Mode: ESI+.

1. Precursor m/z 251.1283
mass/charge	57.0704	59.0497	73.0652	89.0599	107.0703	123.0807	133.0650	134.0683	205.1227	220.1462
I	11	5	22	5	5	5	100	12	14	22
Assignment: C14H19O4+; most likely C14H18O4 as [M+H]+. No structure assigned. Retention time: 4.8 min.

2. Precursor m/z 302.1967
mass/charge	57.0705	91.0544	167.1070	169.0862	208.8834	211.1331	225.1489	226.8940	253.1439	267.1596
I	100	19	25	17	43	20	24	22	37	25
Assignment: C15H28NO5+; most likely C15H24O5 as [M+NH4]+. No structure assigned. Retention time: 4.8 min.

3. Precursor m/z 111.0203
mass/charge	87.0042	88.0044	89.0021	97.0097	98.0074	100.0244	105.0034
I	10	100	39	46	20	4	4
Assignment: No confident match or formula. Retention time: 4.7 min.

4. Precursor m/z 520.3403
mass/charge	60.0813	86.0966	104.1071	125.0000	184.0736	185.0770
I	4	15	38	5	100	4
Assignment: Fragments are those of a lysophosphatidylcholine. Mass fits LPC 18:2, C26H50NO7P, as [M+H]+. Retention time: 4.9 min.

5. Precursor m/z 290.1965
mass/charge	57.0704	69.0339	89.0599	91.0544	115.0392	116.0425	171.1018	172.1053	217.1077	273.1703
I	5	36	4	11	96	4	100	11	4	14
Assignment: Composition C14H28NO5+; not identified further. Retention time: 4.8 min.

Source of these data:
Organism: Mus musculus
MS platform: Q Exactive
Method: C18 positive mode DDA Q Exactive
Title: Maternal Infant Mouse Antibiotics
